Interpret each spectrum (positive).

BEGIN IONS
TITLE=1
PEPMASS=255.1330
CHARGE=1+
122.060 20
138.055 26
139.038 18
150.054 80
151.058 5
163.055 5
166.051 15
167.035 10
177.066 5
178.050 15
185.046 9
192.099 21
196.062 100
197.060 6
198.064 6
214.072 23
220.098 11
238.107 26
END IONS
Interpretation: C12H19N2O4+; most likely C12H18N2O4 as [M+H]+. No structure assigned. Elutes at 1.3 min.
Peak assignments: 122.060 = C7H8NO+ (C5H11NO3 lost) | 138.055 = C7H8NO2+ (C5H11NO2 lost) | 139.038 = C7H7O3+ (C5H12N2O lost) | 150.054 = C8H8NO2+ (C4H11NO2 lost) | 166.051 = C8H8NO3+ (C4H11NO lost) | 167.035 = C8H7O4+ (C4H12N2 lost) | 177.066 = C9H9N2O2+ (C3H10O2 lost) | 178.050 = C9H8NO3+ (C3H11NO lost) | 196.062 = C9H10NO4+ (C3H9N lost) | 220.098 = C12H14NO3+ (H2O + NH3 lost) | 238.107 = C12H16NO4+ (NH3 lost)

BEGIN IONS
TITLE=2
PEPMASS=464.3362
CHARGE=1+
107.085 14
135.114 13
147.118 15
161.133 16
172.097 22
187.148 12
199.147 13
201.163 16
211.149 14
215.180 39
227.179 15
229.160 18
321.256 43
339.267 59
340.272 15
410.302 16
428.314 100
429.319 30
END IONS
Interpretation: [M+H]+ of C27H45NO5: Ala-DCA, CC(NC(=O)CCC(C)C1CCC2C3CCC4CC(O)CCC4(C)C3CC(O)C12C)C(=O)O, or an isomer much like it. Class: Steroids and steroid derivatives. Elutes at 5.1 min.
Peak assignments: 107.085 = C8H11+ | 147.118 = C11H15+ | 161.133 = C12H17+ | 172.097 = C8H14NO3+ | 187.148 = C14H19+ | 199.147 = C15H19+ | 201.163 = C15H21+ | 211.149 = C16H19+ | 215.180 = C16H23+ | 227.179 = C17H23+ | 229.160 = C16H21O+ | 321.256 = C24H33+ (C3H13NO5 lost) | 339.267 = C24H35O+ (C3H11NO4 lost) | 428.314 = C27H42NO3+ (2 H2O lost)
Ranked candidates for C27H45NO5 [M+H]+: Ala-DCA, CC(NC(=O)CCC(C)C1CCC2C3CCC4CC(O)CCC4(C)C3CC(O)C12C)C(=O)O (0.17) | CC(CCC(=O)N(C)CC(=O)O)C1CCC2C3C(O)CC4CCCCC4(C)C3CC(O)C12C (0.04) | CC(CCC(=O)N(C)CC(=O)O)C1CCC2C3CCC4CC(O)CCC4(C)C3CC(O)C12C (0.03) | something else (0.76)

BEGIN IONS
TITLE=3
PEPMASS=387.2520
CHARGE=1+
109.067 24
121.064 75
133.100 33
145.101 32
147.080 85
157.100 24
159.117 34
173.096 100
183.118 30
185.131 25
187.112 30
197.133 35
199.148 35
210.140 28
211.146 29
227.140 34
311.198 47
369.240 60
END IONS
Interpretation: Tentative composition C24H35O4+. Elutes at 5.1 min.
Peak assignments: 121.064 = C8H9O+ | 133.100 = C10H13+ | 145.101 = C11H13+ | 147.080 = C10H11O+ | 157.100 = C12H13+ | 159.117 = C12H15+ | 173.096 = C12H13O+ | 183.118 = C14H15+ | 185.131 = C14H17+ | 187.112 = C13H15O+ | 197.133 = C15H17+ (C9H18O4 lost) | 199.148 = C15H19+ (C9H16O4 lost) | 311.198 = C21H27O2+ (C3H8O2 lost) | 369.240 = C24H33O3+ (H2O lost)

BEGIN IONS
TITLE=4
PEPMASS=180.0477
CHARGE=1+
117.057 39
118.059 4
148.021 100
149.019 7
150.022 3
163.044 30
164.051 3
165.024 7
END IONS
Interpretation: C9H10NOS+; most likely C9H9NOS as [M+H]+. No structure assigned. Elutes at 2.7 min.
Peak assignments: 148.021 = C8H6NS+ (CH4O lost)
Ranked candidates for C9H9NOS [M+H]+: 3-methylsulfinyl-1H-indole, CS(=O)c1c[nH]c2ccccc12 (0.16) | something else (0.84)

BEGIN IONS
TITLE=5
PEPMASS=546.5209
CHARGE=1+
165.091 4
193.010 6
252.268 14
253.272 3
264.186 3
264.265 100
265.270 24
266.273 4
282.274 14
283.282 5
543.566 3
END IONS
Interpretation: Lipid: Cer 18:1;O2/18:1 (C36H69NO3, [M+H-H2O]+). Elutes at 9.5 min.
Peak assignments: 252.268 = C17H34N+

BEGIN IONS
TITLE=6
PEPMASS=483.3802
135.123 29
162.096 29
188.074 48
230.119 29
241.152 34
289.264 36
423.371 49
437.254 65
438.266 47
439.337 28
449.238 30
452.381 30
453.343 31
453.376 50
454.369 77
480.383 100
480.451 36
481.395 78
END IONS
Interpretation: No confident match or formula. Elutes at 9.6 min.

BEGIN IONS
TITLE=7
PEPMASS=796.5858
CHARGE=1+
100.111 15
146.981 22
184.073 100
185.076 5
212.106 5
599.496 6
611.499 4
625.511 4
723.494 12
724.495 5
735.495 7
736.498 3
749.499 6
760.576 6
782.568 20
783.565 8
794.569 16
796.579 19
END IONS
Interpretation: Tentative composition C45H83NO8P+. Elutes at 9.0 min.
Peak assignments: 100.111 = C6H14N+ | 184.073 = C5H15NO4P+ | 723.494 = C41H72O8P+ (C4H11N lost) | 782.568 = C44H81NO8P+ (CH2 lost) | 796.579 = C45H83NO8P+ (precursor)

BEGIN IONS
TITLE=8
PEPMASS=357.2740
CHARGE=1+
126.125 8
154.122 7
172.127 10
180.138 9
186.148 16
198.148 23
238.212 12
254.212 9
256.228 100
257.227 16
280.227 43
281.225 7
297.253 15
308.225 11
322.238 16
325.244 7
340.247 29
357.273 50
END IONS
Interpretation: Best formula C19H36N2O4 as [M+H]+; not identified further. Elutes at 2.9 min.
Peak assignments: 154.122 = C9H16NO+ | 180.138 = C11H18NO+ (C8H19NO3 lost) | 186.148 = C10H20NO2+ (C9H17NO2 lost) | 198.148 = C11H20NO2+ (C8H17NO2 lost) | 254.212 = C15H28NO2+ (C4H9NO2 lost) | 256.228 = C15H30NO2+ (C4H7NO2 lost) | 280.227 = C17H30NO2+ (C2H7NO2 lost) | 297.253 = C17H33N2O2+ (C2H4O2 lost) | 322.238 = C19H32NO3+ (H2O + NH3 lost) | 340.247 = C19H34NO4+ (NH3 lost) | 357.273 = C19H37N2O4+ (precursor)

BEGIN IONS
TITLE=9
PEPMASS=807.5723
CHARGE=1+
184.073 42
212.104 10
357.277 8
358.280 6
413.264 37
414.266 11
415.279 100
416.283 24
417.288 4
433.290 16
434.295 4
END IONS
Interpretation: Level 4: C48H80NaO8+. Elutes at 5.8 min.
Peak assignments: 415.279 = C24H40NaO4+

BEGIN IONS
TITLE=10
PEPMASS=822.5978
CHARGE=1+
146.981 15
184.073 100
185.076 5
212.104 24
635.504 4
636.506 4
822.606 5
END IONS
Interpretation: C47H85NO8P+; most likely C47H84NO8P as [M+H]+. No structure assigned. Class: Glycerophospholipids. Elutes at 8.2 min.
Peak assignments: 184.073 = C5H15NO4P+ | 212.104 = C7H19NO4P+ | 635.504 = C35H72O7P+ (C12H13NO lost) | 822.606 = C47H85NO8P+ (precursor)

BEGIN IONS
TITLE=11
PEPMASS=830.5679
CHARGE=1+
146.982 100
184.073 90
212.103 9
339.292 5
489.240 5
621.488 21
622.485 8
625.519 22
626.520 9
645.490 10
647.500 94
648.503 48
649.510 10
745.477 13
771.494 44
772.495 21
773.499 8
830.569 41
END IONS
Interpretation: Ion formula C46H82NNaO8P+; adduct and structure open. Class: Glycerophospholipids. Elutes at 6.9 min.
Peak assignments: 146.982 = C2H5NaO4P+ | 489.240 = C25H39NaO6P+ | 745.477 = C41H71NaO8P+ (C5H11N lost) | 771.494 = C43H73NaO8P+ (C3H9N lost)

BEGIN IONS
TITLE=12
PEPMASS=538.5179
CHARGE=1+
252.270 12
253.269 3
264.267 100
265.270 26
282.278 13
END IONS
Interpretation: ceramide; Cer 18:1;O2/16:0; C34H67NO3; [M+H]+. Elutes at 9.4 min.
Peak assignments: 252.270 = C17H34N+ | 264.267 = C18H34N+ | 282.278 = C18H36NO+

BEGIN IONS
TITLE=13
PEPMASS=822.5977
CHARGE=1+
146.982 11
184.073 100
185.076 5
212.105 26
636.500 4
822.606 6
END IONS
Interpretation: C47H85NO8P+; most likely C47H84NO8P as [M+H]+. No structure assigned. Class: Glycerophospholipids. Elutes at 8.1 min.
Peak assignments: 184.073 = C5H15NO4P+ | 822.606 = C47H85NO8P+ (precursor)

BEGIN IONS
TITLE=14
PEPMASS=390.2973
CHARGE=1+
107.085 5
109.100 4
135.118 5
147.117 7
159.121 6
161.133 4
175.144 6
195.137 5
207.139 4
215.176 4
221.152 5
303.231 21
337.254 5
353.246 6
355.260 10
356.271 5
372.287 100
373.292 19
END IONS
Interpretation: Ion formula C24H40NO3+; adduct and structure open. Class: Steroids and steroid derivatives. Elutes at 4.7 min.
Peak assignments: 107.085 = C8H11+ | 109.100 = C8H13+ | 135.118 = C10H15+ | 147.117 = C11H15+ | 161.133 = C12H17+ | 195.137 = C12H19O2+ (C12H21NO lost) | 207.139 = C13H19O2+ (C11H21NO lost) | 221.152 = C14H21O2+ (C10H19NO lost) | 303.231 = C20H31O2+ (C4H9NO lost) | 337.254 = C24H33O+ (2 H2O + NH3 lost) | 355.260 = C24H35O2+ (H2O + NH3 lost) | 372.287 = C24H38NO2+ (H2O lost)

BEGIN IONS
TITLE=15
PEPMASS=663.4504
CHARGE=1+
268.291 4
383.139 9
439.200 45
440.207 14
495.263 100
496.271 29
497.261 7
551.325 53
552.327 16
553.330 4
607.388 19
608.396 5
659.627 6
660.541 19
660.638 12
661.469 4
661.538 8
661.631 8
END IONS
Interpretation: Level 3: C42H63O4P | [M+H]+ | Tris(2,4-di-tert-butylphenyl)phosphate or isomer | CC(C)(C)c1ccc(OP(=O)(Oc2ccc(C(C)(C)C)cc2C(C)(C)C)Oc2ccc(C(C)(C)C)cc2C(C)(C)C)c(C(C)(C)C)c1. Elutes at 9.9 min.
Peak assignments: 383.139 = C22H24O4P+ | 439.200 = C26H32O4P+ | 495.263 = C30H40O4P+ (C12H24 lost) | 551.325 = C34H48O4P+ (C8H16 lost) | 607.388 = C38H56O4P+ (C4H8 lost)

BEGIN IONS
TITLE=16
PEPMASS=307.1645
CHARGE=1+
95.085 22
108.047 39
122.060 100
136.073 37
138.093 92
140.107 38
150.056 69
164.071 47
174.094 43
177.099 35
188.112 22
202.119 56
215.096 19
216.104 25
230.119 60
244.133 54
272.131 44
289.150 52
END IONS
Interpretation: Ion formula C16H23N2O4+; adduct and structure open. Elutes at 3.7 min.
Peak assignments: 95.085 = C7H11+ | 122.060 = C7H8NO+ (C9H15NO3 lost) | 138.093 = C8H12NO+ (C8H11NO3 lost) | 140.107 = C8H14NO+ (C8H9NO3 lost) | 150.056 = C8H8NO2+ (C8H15NO2 lost) | 164.071 = C9H10NO2+ (C7H13NO2 lost) | 230.119 = C14H16NO2+ (C2H7NO2 lost) | 244.133 = C15H18NO2+ (CH5NO2 lost)

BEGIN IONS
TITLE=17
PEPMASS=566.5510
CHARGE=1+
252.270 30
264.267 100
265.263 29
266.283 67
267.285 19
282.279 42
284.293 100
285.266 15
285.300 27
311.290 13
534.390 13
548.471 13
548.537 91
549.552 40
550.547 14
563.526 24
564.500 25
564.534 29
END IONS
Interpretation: ceramide; Cer 18:1;O2/18:0; C36H71NO3; [M+H]+. Elutes at 9.6 min.
Peak assignments: 252.270 = C17H34N+ | 264.267 = C18H34N+ | 266.283 = C18H36N+ | 282.279 = C18H36NO+ | 284.293 = C18H38NO+ | 548.537 = C36H70NO2+ (H2O lost)

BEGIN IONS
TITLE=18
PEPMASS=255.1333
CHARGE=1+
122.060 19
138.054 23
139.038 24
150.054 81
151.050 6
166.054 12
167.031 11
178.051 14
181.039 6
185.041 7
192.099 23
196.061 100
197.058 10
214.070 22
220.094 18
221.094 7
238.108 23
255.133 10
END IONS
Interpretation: C12H19N2O4+; most likely C12H18N2O4 as [M+H]+. No structure assigned. Elutes at 1.3 min.
Peak assignments: 122.060 = C7H8NO+ (C5H11NO3 lost) | 138.054 = C7H8NO2+ (C5H11NO2 lost) | 139.038 = C7H7O3+ (C5H12N2O lost) | 150.054 = C8H8NO2+ (C4H11NO2 lost) | 151.050 = C7H7N2O2+ (C5H12O2 lost) | 178.051 = C9H8NO3+ (C3H11NO lost) | 196.061 = C9H10NO4+ (C3H9N lost) | 238.108 = C12H16NO4+ (NH3 lost) | 255.133 = C12H19N2O4+ (precursor)

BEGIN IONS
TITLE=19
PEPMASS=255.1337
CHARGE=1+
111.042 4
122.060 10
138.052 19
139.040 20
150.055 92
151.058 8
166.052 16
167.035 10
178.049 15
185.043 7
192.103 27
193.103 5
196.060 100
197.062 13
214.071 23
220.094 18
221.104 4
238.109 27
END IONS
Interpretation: C12H19N2O4+; most likely C12H18N2O4 as [M+H]+. No structure assigned. Elutes at 1.4 min.
Peak assignments: 122.060 = C7H8NO+ (C5H11NO3 lost) | 139.040 = C7H7O3+ (C5H12N2O lost) | 150.055 = C8H8NO2+ (C4H11NO2 lost) | 167.035 = C8H7O4+ (C4H12N2 lost) | 178.049 = C9H8NO3+ (C3H11NO lost) | 192.103 = C11H14NO2+ (CH5NO2 lost) | 196.060 = C9H10NO4+ (C3H9N lost) | 238.109 = C12H16NO4+ (NH3 lost)

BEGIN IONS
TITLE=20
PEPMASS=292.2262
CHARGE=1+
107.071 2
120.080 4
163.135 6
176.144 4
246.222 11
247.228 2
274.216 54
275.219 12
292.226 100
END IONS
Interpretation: C18H30NO2+; most likely C18H29NO2 as [M+H]+. No structure assigned. Elutes at 4.0 min.
Peak assignments: 120.080 = C8H10N+ (C10H20O2 lost) | 176.144 = C12H18N+ (C6H12O2 lost) | 246.222 = C17H28N+ (CH2O2 lost) | 274.216 = C18H28NO+ (H2O lost) | 292.226 = C18H30NO2+ (precursor)

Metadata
Source given for the study: animalia
Mass spectrometer: maXis
Preparation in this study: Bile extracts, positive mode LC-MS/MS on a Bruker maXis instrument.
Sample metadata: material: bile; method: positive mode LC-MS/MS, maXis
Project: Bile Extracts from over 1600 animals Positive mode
